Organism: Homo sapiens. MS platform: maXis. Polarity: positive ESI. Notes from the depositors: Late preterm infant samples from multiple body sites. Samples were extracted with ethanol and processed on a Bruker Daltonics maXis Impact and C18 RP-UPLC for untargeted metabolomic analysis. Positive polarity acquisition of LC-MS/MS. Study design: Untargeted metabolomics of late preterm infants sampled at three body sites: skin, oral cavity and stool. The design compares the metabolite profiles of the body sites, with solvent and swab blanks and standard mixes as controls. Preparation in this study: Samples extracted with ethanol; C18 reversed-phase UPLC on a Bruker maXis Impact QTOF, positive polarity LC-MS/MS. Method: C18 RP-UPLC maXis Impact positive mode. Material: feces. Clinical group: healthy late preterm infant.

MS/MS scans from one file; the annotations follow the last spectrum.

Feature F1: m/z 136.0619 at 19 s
++ (4-15%):
120.039, 110.034, 109.050 [C4H5N4+ (HCN lost)], 94.038, 92.023 [C4H2N3+ (CH4N2 lost)], 91.056, 68.051, 67.031 [C3H3N2+ (C2H3N3 lost)]
++++ (>50%):
136.061 [C5H6N5+ precursor], 119.035 [C5H3N4+ (NH3 lost)]
Feature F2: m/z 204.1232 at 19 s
+ (<4%):
160.098, 144.064
++ (4-15%):
204.125 [C9H18NO4+ precursor], 158.122, 151.022, 145.046, 144.102 [C7H14NO2+ (C2H4O2 lost)], 128.109, 126.090 [C7H12NO+ (C2H6O3 lost)], 126.055 [C6H8NO2+ (C3H10O2 lost)], 116.072 [C5H10NO2+ (C4H8O2 lost)], 114.060, 109.027, 102.091 [C5H12NO+], 100.077 [C5H10NO+], 98.983, 98.060 [C5H8NO+], 96.044 [C5H6NO+], 86.097 [C5H12N+], 86.032, 84.959, 84.079, 84.041, 70.067
+++ (15-50%):
138.055 [C7H8NO2+ (C2H10O2 lost)]
++++ (>50%):
85.028 [C4H5O2+ acylcarnitine marker]
Feature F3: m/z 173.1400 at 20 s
+ (<4%):
154.050, 140.036, 129.109, 128.983, 110.042, 96.082
++ (4-15%):
173.141 [C7H17N4O+ precursor], 156.110, 146.997, 131.117, 128.107, 115.091, 110.097, 98.061 [C5H8NO+ (C2H9N3 lost)], 97.076 [C5H9N2+ (C2H8N2O lost)], 87.044, 84.044 [C4H6NO+ (C3H11N3 lost)], 72.045 [C3H6NO+], 70.065 [C4H8N+]
+++ (15-50%):
113.107 [C6H13N2+ (CH4N2O lost)], 72.081 [C4H10N+]
++++ (>50%):
114.091 [C6H12NO+ (CH5N3 lost)]
Feature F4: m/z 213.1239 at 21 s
+ (<4%):
194.077, 152.036, 146.998, 108.080, 108.044, 98.974, 98.058, 71.069
++ (4-15%):
213.126 [C10H17N2O3+ precursor], 152.071 [C8H10NO2+ (C2H7NO lost)], 150.062, 134.060 [C8H8NO+ (C2H9NO2 lost)], 128.032, 126.056 [C6H8NO2+ (C4H9NO lost)], 125.071 [C6H9N2O+ (C4H8O2 lost)], 123.055 [C6H7N2O+ (C4H10O2 lost)], 106.036, 95.049 [C6H7O+], 77.039 [C6H5+]
+++ (15-50%):
116.071 [C5H10NO2+ (C5H7NO lost)]
++++ (>50%):
149.060 [C9H9O2+ (CH8N2O lost)], 105.034 [C7H5O+], 70.065 [C4H8N+]
Feature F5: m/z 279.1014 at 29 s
++ (4-15%):
262.073 [C10H16NO5S+ (NH3 lost)], 216.070 [C9H14NO3S+ (CH5NO2 lost)], 214.143, 196.135, 191.025, 185.094, 173.014, 170.063 [C8H12NOS+], 157.019, 151.029, 147.032, 145.075, 142.122, 142.086, 136.955, 134.034, 122.061 [C7H8NO+], 120.081, 106.053, 105.033, 87.025
+++ (15-50%):
168.067 [C8H10NO3+], 150.058 [C5H12NO2S+], 130.050 [C5H8NO3+], 102.054 [C4H8NO2+]
++++ (>50%):
133.032 [C5H9O2S+], 104.052 [C4H10NS+], 84.044 [C4H6NO+]
Feature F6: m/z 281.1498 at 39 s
++ (4-15%):
237.070, 215.025, 207.056, 197.012, 191.060, 181.042, 176.068, 137.077, 132.067 [C5H10NO3+], 130.066 [C9H8N+], 120.081 [C8H10N+], 119.049 [C8H7O+], 105.032, 72.081 [C4H10N+]
+++ (15-50%):
116.069, 91.053 [C7H7+]
++++ (>50%):
136.076 [C8H10NO+]
Feature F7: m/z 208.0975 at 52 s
++ (4-15%):
171.065, 167.073, 163.029, 148.066, 147.064, 146.060 [C9H8NO+ (C2H6O2 lost)], 145.083, 144.078, 143.073, 142.065 [C10H8N+ (CH6O3 lost)], 133.083, 105.071 [C8H9+], 103.053 [C8H7+], 95.048 [C6H7O+], 77.040 [C6H5+]
+++ (15-50%):
149.060 [C9H9O2+ (C2H5NO lost)], 119.070 [C5H11O3+ (C6H3N lost)], 118.065 [C8H8N+ (C3H6O3 lost)]
++++ (>50%):
105.034 [C7H5O+]
Feature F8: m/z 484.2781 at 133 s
+ (<4%):
272.162, 181.099, 172.115, 155.082, 153.105
++ (4-15%):
314.172 [C14H24N3O5+], 214.128, 199.110, 116.070 [C5H10NO2+], 70.065 [C4H8N+]
+++ (15-50%):
171.114 [C8H15N2O2+], 143.118 [C7H15N2O+]
++++ (>50%):
213.124 [C10H17N2O3+]
Feature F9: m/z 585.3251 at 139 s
+ (<4%):
416.221, 386.216, 338.114, 325.189, 316.177, 296.160, 237.124, 233.075, 149.063, 126.055
++ (4-15%):
415.221, 385.208, 366.145 [C15H20N5O6+], 365.138 [C17H21N2O7+], 337.104 [C15H17N2O7+], 315.176, 272.164, 269.134, 254.151 [C12H20N3O3+], 241.142, 218.120 [C13H16NO2+], 199.108 [C9H15N2O3+], 195.111, 155.082 [C7H11N2O2+], 143.119 [C7H15N2O+]
+++ (15-50%):
217.120, 171.113 [C8H15N2O2+]
++++ (>50%):
314.173 [C14H24N3O5+]
Feature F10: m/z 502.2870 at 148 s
++ (4-15%):
387.221, 317.085, 270.142 [C7H20N5O6+], 227.102 [C10H15N2O4+], 218.124, 188.108, 185.080, 163.076 [C10H11O2+], 160.118, 155.034, 149.059 [C9H9O2+], 114.091 [C6H12NO+], 72.081 [C4H10N+]
+++ (15-50%):
286.178 [C13H24N3O4+], 217.120 [C9H17N2O4+], 201.123 [C9H17N2O3+], 173.131, 116.072 [C5H10NO2+]
++++ (>50%):
187.108 [C8H15N2O3+], 159.114 [C7H15N2O2+]
Feature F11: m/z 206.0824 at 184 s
+ (<4%):
171.066, 128.050, 119.068, 116.060, 105.070 [C8H9+], 103.055 [C8H7+], 91.054 [C7H7+]
++ (4-15%):
188.073, 160.077 [C10H10NO+ (CH2O2 lost)], 144.081 [C10H10N+ (CH2O3 lost)], 131.071, 115.055 [C9H7+ (C2H5NO3 lost)]
+++ (15-50%):
170.061 [C11H8NO+ (2 H2O lost)], 146.061 [C9H8NO+ (C2H4O2 lost)], 143.073, 142.066 [C10H8N+ (CH2O2 + H2O lost)], 132.081 [C9H10N+ (*Cc1c[nH]c2ccccc12)], 117.058
++++ (>50%):
130.066 [C9H8N+ indolylmethyl (quinolinium)], 118.066 [C8H8N+ (*c1c[nH]c2ccccc12)]
Feature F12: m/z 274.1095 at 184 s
+ (<4%):
149.018
++ (4-15%):
235.087, 217.075, 215.059, 197.012, 184.171, 159.077, 149.063, 139.114, 132.082 [C9H10N+], 127.059, 105.042, 99.043, 95.086 [C7H11+], 85.030 [C4H5O2+]
+++ (15-50%):
274.109 [C15H16NO4+ precursor], 131.051 [C9H7O+], 107.049 [C7H7O+], 79.053 [C6H7+]
++++ (>50%):
126.055 [C6H8NO2+], 103.054 [C8H7+]

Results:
F1 (136.0619): Putatively Adenine (C5H5N5, [M+H]+): Nc1ncnc2[nH]cnc12
F2 (204.1232): Acetylcarnitine, CC(=O)OC(CC(=O)O)C[N+](C)(C)C; C9H18NO4, [M]+. No standard was run. (p = 0.90).
Chance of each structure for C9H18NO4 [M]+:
- 90% Acetylcarnitine, CC(=O)OC(CC(=O)O)C[N+](C)(C)C
- 10% something else
F3 (173.1400): Ion C7H17N4O+, likely [M+H]+ of C7H16N4O; structure open.
Chance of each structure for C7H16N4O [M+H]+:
- 28% Acetylagmatine, CC(=O)NCCCCNC(=N)N
- 72% something else
F4 (213.1239): Ion C10H17N2O3+, likely [M+H]+ of C10H16N2O3; structure open.
Chance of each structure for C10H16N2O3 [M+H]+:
- 21% Pro-Pro, O=C(O)C1CCCN1C(=O)C1CCCN1
- 79% something else
F5 (279.1014): [M+H]+ of C10H18N2O5S. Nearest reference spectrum gamma-Glutamylmethionine, CSCCC(NC(=O)CCC(N)C(=O)O)C(=O)O; the fit is partial, so an isomer is as likely.
F6 (281.1498): [M+H]+ of C14H20N2O4: Tyrosyl-Valine, CC(C)C(NC(=O)C(N)Cc1ccc(O)cc1)C(=O)O, or an isomer much like it.
Chance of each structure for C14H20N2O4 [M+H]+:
- 94% Tyrosyl-Valine, CC(C)C(NC(=O)C(N)Cc1ccc(O)cc1)C(=O)O
- 6% something else
F7 (208.0975): Ion formula C11H14NO3+; adduct and structure open.
Chance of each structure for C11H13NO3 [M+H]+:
- 11% 4-benzamidobutanoic acid, O=C(O)CCCNC(=O)c1ccccc1
- 89% something else
F8 (484.2781): Ion C22H38N5O7+, likely [M+H]+ of C22H37N5O7; structure open.
Chance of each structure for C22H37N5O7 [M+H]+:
- 16% CC(N)C(=O)NC(C(=O)NC(C(=O)N1CCCC1C(=O)N1CCCC1C(=O)O)C(C)O)C(C)C (in silico)
- 84% something else
F9 (585.3251): Ion C26H45N6O9+, likely [M+H]+ of C26H44N6O9; structure open. (p = 0.94).
Chance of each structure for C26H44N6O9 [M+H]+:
- 15% CC(N)C(=O)NC(C(=O)NC(C(=O)N1CCCC1C(=O)N1CCCC1C(=O)NC(C(=O)O)C(C)O)C(C)O)C(C)C (in silico)
- 85% something else
F10 (502.2870): Ion C22H40N5O8+, likely [M+H]+ of C22H39N5O8; structure open. Class: Carboxylic acids and derivatives.
Chance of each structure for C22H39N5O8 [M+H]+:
- 15% CC(C)C(NC(=O)C(N)CO)C(=O)NC(C(=O)NC(C(=O)N1CCCC1C(=O)O)C(C)O)C(C)C
- 85% something else
F11 (206.0824): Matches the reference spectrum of Indolelactic acid. Formula C11H11NO3, ion [M+H]+, structure O=C(O)C(O)Cc1c[nH]c2ccccc12.
F12 (274.1095): Ion formula C15H16NO4+; adduct and structure open. (p = 0.99).
Chance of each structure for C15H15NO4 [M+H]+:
- 14% Cc1c(O)c(=O)ccn1C(Cc1ccccc1)C(=O)O
- 86% something else
